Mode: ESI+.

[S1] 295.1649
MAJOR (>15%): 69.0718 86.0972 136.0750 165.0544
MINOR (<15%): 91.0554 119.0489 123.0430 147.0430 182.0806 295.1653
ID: Composition C15H23N2O4+; not identified further. RT = 2.7 min.
Peak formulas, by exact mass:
- m/z 86.0972 C5H12N+
- m/z 91.0554 C7H7+
- m/z 119.0489 C8H7O+
- m/z 136.0750 C8H10NO+
- m/z 165.0544 C9H9O3+
- m/z 182.0806 C9H12NO3+
- m/z 295.1653 precursor

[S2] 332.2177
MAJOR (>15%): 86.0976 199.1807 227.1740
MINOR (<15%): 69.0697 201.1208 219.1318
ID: C15H30N3O5+; most likely C15H29N3O5 as [M+H]+. No structure assigned. RT = 2.8 min.
Peak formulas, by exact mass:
- m/z 69.0697 C5H9+
- m/z 86.0976 C5H12N+
- m/z 199.1807 C11H23N2O+

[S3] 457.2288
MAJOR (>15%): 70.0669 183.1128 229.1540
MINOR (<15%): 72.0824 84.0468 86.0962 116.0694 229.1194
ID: Composition C20H33N4O8+; not identified further. RT = 2.8 min.
Peak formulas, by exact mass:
- m/z 183.1128 C9H15N2O2+
- m/z 229.1194 C10H17N2O4+
- m/z 229.1540 C11H21N2O3+

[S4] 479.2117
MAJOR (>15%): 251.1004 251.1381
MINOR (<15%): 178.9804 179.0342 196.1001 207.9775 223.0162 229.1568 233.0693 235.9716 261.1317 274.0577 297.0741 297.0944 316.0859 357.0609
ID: Composition C20H32N4NaO8+; not identified further. This ion alone may not settle the call. RT = 2.8 min.
Peak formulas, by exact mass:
- m/z 274.0577 C10H12NO8+
- m/z 297.0944 C12H18NaO7+

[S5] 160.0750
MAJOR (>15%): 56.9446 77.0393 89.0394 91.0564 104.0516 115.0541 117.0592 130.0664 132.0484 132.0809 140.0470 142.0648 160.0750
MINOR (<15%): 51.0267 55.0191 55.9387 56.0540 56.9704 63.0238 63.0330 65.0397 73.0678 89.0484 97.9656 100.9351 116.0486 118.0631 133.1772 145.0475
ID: Composition C10H10NO+; not identified further. May be an in-source fragment. RT = 3.0 min.
Peak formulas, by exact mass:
- m/z 63.0238 C5H3+
- m/z 65.0397 C5H5+
- m/z 77.0393 C6H5+
- m/z 89.0394 C7H5+
- m/z 115.0541 C9H7+
- m/z 116.0486 C8H6N+
- m/z 130.0664 C9H8N+
- m/z 132.0809 C9H10N+
- m/z 142.0648 C10H8N+
- m/z 160.0750 precursor

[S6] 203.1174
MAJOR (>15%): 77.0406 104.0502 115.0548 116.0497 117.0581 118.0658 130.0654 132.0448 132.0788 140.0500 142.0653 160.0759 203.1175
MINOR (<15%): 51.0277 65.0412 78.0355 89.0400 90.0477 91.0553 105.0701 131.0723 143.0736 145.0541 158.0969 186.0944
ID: Composition C12H15N2O+; not identified further. RT = 3.1 min.
Peak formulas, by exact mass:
- m/z 91.0553 C7H7+
- m/z 104.0502 C7H6N+
- m/z 105.0701 C8H9+
- m/z 115.0548 C9H7+
- m/z 116.0497 C8H6N+
- m/z 117.0581 C8H7N+•
- m/z 118.0658 C8H8N+
- m/z 130.0654 C9H8N+
- m/z 132.0448 C8H6NO+
- m/z 140.0500 C10H6N+
- m/z 142.0653 C10H8N+
- m/z 158.0969 C11H12N+
- m/z 160.0759 C10H10NO+
- m/z 203.1175 precursor

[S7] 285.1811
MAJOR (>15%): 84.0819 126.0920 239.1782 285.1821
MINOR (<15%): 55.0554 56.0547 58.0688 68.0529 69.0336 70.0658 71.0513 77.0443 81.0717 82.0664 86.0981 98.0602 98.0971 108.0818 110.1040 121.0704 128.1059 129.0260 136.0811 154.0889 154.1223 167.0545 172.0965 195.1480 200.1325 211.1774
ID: C14H25N2O4+; most likely C14H24N2O4 as [M+H]+. No structure assigned. RT = 3.2 min.
Peak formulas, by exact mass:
- m/z 55.0554 C4H7+
- m/z 69.0336 C4H5O+
- m/z 70.0658 C4H8N+
- m/z 82.0664 C5H8N+
- m/z 84.0819 C5H10N+
- m/z 98.0602 C5H8NO+
- m/z 98.0971 C6H12N+
- m/z 108.0818 C7H10N+
- m/z 126.0920 C7H12NO+
- m/z 154.1223 C9H16NO+
- m/z 172.0965 C8H14NO3+
- m/z 285.1821 precursor

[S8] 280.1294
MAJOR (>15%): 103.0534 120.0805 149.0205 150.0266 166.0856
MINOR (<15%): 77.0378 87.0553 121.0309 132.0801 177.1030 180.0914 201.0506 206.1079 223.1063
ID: C13H18N3O4+; most likely C13H17N3O4 as [M+H]+. No structure assigned. RT = 3.3 min.
Peak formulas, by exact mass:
- m/z 87.0553 C3H7N2O+
- m/z 103.0534 C8H7+
- m/z 120.0805 C8H10N+
- m/z 166.0856 C9H12NO2+
- m/z 177.1030 C10H13N2O+
Ranked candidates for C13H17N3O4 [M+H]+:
- Gly-Phe-Gly, NCC(=O)NC(Cc1ccccc1)C(=O)NCC(=O)O (26%)
- something else (74%)

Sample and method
Source given for the study: vinegar
Mass spectrometer: Agilent 5977B,  TripleTOF5600
This injection: material: commercial vinegar
Project: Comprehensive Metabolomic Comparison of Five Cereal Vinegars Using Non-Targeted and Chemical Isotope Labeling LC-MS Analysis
Tags: GC-MS, LC-MS
MassIVE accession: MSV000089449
